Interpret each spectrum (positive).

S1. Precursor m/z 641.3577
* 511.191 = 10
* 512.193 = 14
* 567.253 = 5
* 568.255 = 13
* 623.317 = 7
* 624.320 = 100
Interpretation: No annotation. Eluted at 294 s.

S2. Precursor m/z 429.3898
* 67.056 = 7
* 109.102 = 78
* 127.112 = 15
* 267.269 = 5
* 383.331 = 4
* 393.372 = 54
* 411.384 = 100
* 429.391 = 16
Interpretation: Ion C26H53O4+, likely [M+H]+ of C26H52O4; structure open. Estimated probability 1.00. Eluted at 280 s.
Fragment ions: m/z 109.102 C8H13+; m/z 127.112 C8H15O+; m/z 267.269 C18H35O+; m/z 393.372 C26H49O2+ loss of 2 H2O; m/z 411.384 C26H51O3+ loss of H2O; m/z 429.391 precursor

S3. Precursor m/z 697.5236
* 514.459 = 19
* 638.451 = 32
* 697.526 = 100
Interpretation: Lipid SM 32:1;O2 (C37H75N2O6P, [M+Na]+); chains and positions are not fixed. Estimated probability 0.96. Eluted at 313 s.
Fragment ions: m/z 514.459 C32H61NNaO2+; m/z 638.451 C34H66NNaO6P+ loss of C3H9N; m/z 697.526 precursor

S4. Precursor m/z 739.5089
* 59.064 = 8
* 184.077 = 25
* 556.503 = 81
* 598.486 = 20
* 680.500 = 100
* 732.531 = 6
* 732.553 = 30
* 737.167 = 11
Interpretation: Not annotated. Eluted at 376 s.

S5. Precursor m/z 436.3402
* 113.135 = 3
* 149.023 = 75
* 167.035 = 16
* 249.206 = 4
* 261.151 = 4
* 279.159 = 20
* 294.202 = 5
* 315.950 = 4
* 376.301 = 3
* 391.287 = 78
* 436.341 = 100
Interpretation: Ion C26H46NO4+, likely [M+NH4]+ of C26H42O4; structure open. Likely class: Benzene and substituted derivatives. Estimated probability 0.94. Eluted at 254 s.
Fragment ions: m/z 149.023 C8H5O3+; m/z 167.035 C8H7O4+; m/z 249.206 C13H29O4+; m/z 279.159 C16H23O4+; m/z 391.287 C24H39O4+ loss of C2H7N; m/z 436.341 precursor

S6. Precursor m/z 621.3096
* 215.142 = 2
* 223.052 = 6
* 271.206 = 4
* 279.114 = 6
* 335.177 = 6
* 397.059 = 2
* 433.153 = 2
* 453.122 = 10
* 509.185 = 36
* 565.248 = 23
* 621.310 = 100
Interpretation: Ion C33H51O7P2+, likely [M+H]+ of C33H50O7P2; structure open. Estimated probability 0.94. Eluted at 297 s.
Fragment ions: m/z 215.142 C15H19O+; m/z 223.052 C11H12O3P+; m/z 271.206 C19H27O+; m/z 335.177 C19H28O3P+; m/z 397.059 C17H19O7P2+; m/z 433.153 C19H31O7P2+; m/z 453.122 C21H27O7P2+; m/z 509.185 C25H35O7P2+; m/z 565.248 C29H43O7P2+ loss of C4H8; m/z 621.310 precursor
Possible structures for C33H50O7P2 [M+H]+ (probability): CC(C)(C)c1ccc(OP2OCC3(CO2)COP(=O)(Oc2ccc(C(C)(C)C)cc2C(C)(C)C)OC3)c(C(C)(C)C)c1: 0.30; CC(C)(C)c1ccc(OP2(=O)OCC3(CO2)COP(=O)(c2ccc(C(C)(C)C)cc2C(C)(C)C)OC3)c(C(C)(C)C)c1 (in silico): 0.04; not listed: 0.66

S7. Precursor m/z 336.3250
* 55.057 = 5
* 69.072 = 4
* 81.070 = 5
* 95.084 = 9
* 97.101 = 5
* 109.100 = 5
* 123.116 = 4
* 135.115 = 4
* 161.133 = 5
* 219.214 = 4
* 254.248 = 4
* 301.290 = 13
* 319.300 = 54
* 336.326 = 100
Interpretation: Composition C22H42NO+; not identified further. Estimated probability 0.98. Eluted at 237 s.
Fragment ions: m/z 81.070 C6H9+; m/z 97.101 C7H13+; m/z 161.133 C12H17+; m/z 254.248 C16H32NO+ loss of C6H10; m/z 301.290 C22H37+ loss of H2O + NH3; m/z 319.300 C22H39O+ loss of NH3; m/z 336.326 precursor

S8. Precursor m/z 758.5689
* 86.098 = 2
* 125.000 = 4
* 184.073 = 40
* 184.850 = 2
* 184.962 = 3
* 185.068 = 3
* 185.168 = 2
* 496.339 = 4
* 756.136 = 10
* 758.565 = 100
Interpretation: PC 34:2, C42H80NO8P, [M+H]+; phosphatidylcholine by its class-specific fragments. Eluted at 392 s.
Fragment ions: m/z 125.000 C2H6O4P+; m/z 184.073 C5H15NO4P+; m/z 496.339 C24H51NO7P+; m/z 758.565 precursor

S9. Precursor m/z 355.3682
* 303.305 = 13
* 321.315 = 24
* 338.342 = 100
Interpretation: Ion formula probably C22H47N2O+. Estimated probability 0.81. Eluted at 277 s.
Fragment ions: m/z 338.342 C22H44NO+ loss of NH3

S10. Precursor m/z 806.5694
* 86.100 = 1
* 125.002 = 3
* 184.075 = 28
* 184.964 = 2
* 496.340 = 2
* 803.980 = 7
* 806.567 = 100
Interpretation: phosphatidylcholine; PC 38:6; C46H80NO8P; [M+H]+. Eluted at 377 s.
Fragment ions: m/z 184.075 C12H10NO+; m/z 806.567 precursor

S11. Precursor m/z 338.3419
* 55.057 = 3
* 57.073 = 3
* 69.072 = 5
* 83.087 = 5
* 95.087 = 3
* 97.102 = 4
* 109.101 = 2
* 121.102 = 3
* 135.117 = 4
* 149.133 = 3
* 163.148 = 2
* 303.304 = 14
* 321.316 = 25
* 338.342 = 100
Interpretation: Composition C22H44NO+; not identified further. Likely class: Fatty Acyls. Estimated probability 1.00. Eluted at 277 s.
Fragment ions: m/z 97.102 C7H13+; m/z 109.101 C8H13+; m/z 121.102 C9H13+; m/z 135.117 C10H15+; m/z 149.133 C11H17+; m/z 163.148 C12H19+; m/z 303.304 C22H39+ loss of H2O + NH3; m/z 321.316 C22H41O+ loss of NH3; m/z 338.342 precursor

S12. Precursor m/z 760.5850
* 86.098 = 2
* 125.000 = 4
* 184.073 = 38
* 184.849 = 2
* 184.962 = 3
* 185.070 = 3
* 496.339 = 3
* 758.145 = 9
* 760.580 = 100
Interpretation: phosphatidylcholine; PC 34:1; C42H82NO8P; [M+H]+. Only the total of carbons and double bonds is known. Eluted at 409 s.
Fragment ions: m/z 125.000 C2H6O4P+; m/z 184.073 C5H15NO4P+; m/z 496.339 C24H51NO7P+; m/z 760.580 precursor

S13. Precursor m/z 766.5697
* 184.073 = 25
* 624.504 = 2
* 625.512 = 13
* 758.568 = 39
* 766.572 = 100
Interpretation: [M+H]+ of PC O-36:5, C44H80NO7P (rule-based lipid annotation). Eluted at 384 s.
Fragment ions: m/z 184.073 C5H15NO4P+; m/z 766.572 precursor

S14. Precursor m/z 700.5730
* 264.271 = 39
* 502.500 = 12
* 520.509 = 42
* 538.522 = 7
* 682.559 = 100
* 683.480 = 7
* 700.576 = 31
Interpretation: Level 3: HexCer 18:1;O2/16:0 | C40H77NO8 | [M+H]+. Double-bond positions are not determined. Eluted at 376 s.
Fragment ions: m/z 264.271 C18H34N+; m/z 502.500 C34H64NO+; m/z 520.509 C34H66NO2+; m/z 538.522 C34H68NO3+; m/z 682.559 C40H76NO7+ loss of H2O; m/z 700.576 precursor

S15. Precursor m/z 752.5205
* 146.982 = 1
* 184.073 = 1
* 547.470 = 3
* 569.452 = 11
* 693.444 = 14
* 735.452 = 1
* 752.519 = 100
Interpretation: Ion C40H76NNaO8P+, likely [M+Na]+ of C40H76NO8P; structure open. Estimated probability 0.98. Eluted at 349 s.
Fragment ions: m/z 146.982 C2H5NaO4P+; m/z 693.444 C37H67NaO8P+ loss of C3H9N; m/z 752.519 precursor

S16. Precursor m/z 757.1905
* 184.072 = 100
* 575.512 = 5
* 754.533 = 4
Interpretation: Unknown. Eluted at 386 s.

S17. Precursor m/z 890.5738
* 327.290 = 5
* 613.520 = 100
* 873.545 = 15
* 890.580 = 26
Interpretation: Level 3: PI 37:4 | C46H81O13P | [M+NH4]+. Sum composition; the individual chains are not resolved. Eluted at 337 s.
Fragment ions: m/z 327.290 C20H39O3+; m/z 613.520 C40H69O4+; m/z 873.545 C46H82O13P+ loss of NH3; m/z 890.580 precursor

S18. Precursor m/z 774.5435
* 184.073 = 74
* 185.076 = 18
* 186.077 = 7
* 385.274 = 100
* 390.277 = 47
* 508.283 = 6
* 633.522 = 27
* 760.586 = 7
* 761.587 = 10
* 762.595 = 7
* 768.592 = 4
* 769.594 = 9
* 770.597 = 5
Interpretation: Composition C45H77NO7P+; not identified further. Estimated probability 0.99. Eluted at 410 s.
Fragment ions: m/z 184.073 C5H15NO4P+; m/z 390.277 C20H41NO4P+; m/z 508.283 C27H43NO6P+

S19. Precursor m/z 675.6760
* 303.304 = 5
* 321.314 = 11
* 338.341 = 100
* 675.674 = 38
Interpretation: Composition C44H87N2O2+; not identified further. Estimated probability 0.98. Eluted at 275 s.
Fragment ions: m/z 303.304 C22H39+; m/z 321.314 C22H41O+; m/z 338.341 C22H44NO+; m/z 675.674 precursor

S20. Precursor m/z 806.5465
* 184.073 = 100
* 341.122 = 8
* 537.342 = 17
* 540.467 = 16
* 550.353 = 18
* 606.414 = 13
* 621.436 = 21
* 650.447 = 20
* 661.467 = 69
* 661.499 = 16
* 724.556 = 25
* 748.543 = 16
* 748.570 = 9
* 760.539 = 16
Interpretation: Not annotated. Eluted at 324 s.

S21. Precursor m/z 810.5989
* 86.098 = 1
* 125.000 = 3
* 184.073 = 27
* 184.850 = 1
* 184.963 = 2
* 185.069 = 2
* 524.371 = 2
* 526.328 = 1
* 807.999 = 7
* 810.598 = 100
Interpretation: phosphatidylcholine; PC 38:4; C46H84NO8P; [M+H]+. Eluted at 420 s.
Fragment ions: m/z 125.000 C2H6O4P+; m/z 184.073 C5H15NO4P+; m/z 524.371 C26H55NO7P+; m/z 526.328 C28H49NO6P+; m/z 810.598 precursor

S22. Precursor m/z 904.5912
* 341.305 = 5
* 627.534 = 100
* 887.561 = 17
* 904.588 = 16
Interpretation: Ion C47H87NO13P+, likely [M+NH4]+ of C47H83O13P; structure open. Estimated probability 0.99. Eluted at 355 s.
Fragment ions: m/z 341.305 C21H41O3+; m/z 627.534 C41H71O4+; m/z 887.561 C47H84O13P+ loss of NH3; m/z 904.588 precursor

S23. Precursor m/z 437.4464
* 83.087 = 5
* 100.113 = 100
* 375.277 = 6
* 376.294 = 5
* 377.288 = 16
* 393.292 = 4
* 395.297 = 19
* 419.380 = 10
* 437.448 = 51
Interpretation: Ion C28H57N2O+, likely [M+H]+ of C28H56N2O; structure open. Estimated probability 0.93. Eluted at 277 s.
Fragment ions: m/z 100.113 C6H14N+; m/z 437.448 precursor

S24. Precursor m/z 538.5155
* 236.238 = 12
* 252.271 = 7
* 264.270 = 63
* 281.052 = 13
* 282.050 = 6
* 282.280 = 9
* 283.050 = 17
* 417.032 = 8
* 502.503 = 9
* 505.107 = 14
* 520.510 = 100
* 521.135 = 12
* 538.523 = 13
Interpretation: [M+H]+ of Cer 18:1;O2/16:0, C34H67NO3 (rule-based lipid annotation). Double-bond positions are not determined. Eluted at 417 s.
Fragment ions: m/z 236.238 C16H30N+; m/z 264.270 C18H34N+; m/z 282.280 C18H36NO+; m/z 520.510 C34H66NO2+ loss of H2O; m/z 538.523 precursor

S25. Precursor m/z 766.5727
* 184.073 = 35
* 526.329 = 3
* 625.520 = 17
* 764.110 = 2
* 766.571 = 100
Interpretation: [M+H]+ of PC O-36:5, C44H80NO7P (rule-based lipid annotation). Eluted at 404 s.
Fragment ions: m/z 184.073 C5H15NO4P+; m/z 526.329 C28H49NO6P+; m/z 766.571 precursor

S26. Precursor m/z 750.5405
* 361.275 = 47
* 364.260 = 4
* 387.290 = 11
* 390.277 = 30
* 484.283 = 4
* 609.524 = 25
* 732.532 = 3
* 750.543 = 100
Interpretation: Ion C43H77NO7P+, likely [M+H]+ of C43H76NO7P; structure open. Estimated probability 0.99. Eluted at 413 s.
Fragment ions: m/z 361.275 C23H37O3+; m/z 364.260 C18H39NO4P+; m/z 387.290 C25H39O3+; m/z 484.283 C25H43NO6P+; m/z 609.524 C41H69O3+; m/z 732.532 C43H75NO6P+ loss of H2O; m/z 750.543 precursor

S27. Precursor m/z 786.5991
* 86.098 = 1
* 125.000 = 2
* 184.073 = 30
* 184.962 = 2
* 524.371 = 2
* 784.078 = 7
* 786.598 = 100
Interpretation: Level 3: PC 36:2 | C44H84NO8P | [M+H]+. Eluted at 420 s.
Fragment ions: m/z 125.000 C2H6O4P+; m/z 184.073 C5H15NO4P+; m/z 524.371 C26H55NO7P+; m/z 786.598 precursor

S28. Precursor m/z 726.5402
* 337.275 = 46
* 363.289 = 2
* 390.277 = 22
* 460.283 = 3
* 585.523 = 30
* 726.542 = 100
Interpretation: Lipid PE O-36:4 (C41H76NO7P, [M+H]+); chains and positions are not fixed. Estimated probability 0.99. Eluted at 417 s.
Fragment ions: m/z 337.275 C21H37O3+; m/z 363.289 C23H39O3+; m/z 390.277 C20H41NO4P+; m/z 460.283 C23H43NO6P+; m/z 585.523 C39H69O3+; m/z 726.542 precursor

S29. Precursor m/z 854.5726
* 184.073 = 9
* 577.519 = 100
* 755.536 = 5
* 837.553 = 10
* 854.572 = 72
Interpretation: PI 34:1, C43H81O13P, [M+NH4]+; phosphatidylinositol by its class-specific fragments. Eluted at 345 s.
Fragment ions: m/z 577.519 C37H69O4+; m/z 837.553 C43H82O13P+ loss of NH3; m/z 854.572 precursor

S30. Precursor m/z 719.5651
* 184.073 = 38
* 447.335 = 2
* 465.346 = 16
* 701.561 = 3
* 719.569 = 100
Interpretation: Ion C39H80N2O7P+, likely [M+H]+ of C39H79N2O7P; structure open. Estimated probability 0.92. Eluted at 299 s.
Fragment ions: m/z 184.073 C5H15NO4P+; m/z 465.346 C23H50N2O5P+; m/z 701.561 C39H78N2O6P+ loss of H2O; m/z 719.569 precursor

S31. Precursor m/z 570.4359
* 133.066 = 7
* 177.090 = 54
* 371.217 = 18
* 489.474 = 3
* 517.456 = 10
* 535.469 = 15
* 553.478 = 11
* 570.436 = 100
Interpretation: Not annotated. Eluted at 251 s.

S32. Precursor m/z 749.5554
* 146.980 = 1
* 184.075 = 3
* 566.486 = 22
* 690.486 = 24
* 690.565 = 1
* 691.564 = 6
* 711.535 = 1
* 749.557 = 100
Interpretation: Ion C41H79N2NaO6P+, likely [M+Na]+ of C41H79N2O6P; structure open. Likely class: Sphingolipids. Estimated probability 0.99. Eluted at 339 s.
Fragment ions: m/z 690.486 C38H70NNaO6P+ loss of C3H9N; m/z 749.557 precursor

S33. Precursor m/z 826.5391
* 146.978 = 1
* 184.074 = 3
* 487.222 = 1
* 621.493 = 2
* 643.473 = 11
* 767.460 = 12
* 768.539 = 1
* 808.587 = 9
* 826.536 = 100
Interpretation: Ion C46H78NNaO8P+, likely [M+Na]+ of C46H78NO8P; structure open. Estimated probability 0.99. Eluted at 340 s.
Fragment ions: m/z 767.460 C43H69NaO8P+ loss of C3H9N; m/z 826.536 precursor

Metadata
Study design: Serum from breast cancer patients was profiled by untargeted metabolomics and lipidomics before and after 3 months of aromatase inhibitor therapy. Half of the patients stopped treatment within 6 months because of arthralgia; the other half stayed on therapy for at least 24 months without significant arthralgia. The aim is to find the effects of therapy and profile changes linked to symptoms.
Method: positive mode
Run type: pooled QC
Study: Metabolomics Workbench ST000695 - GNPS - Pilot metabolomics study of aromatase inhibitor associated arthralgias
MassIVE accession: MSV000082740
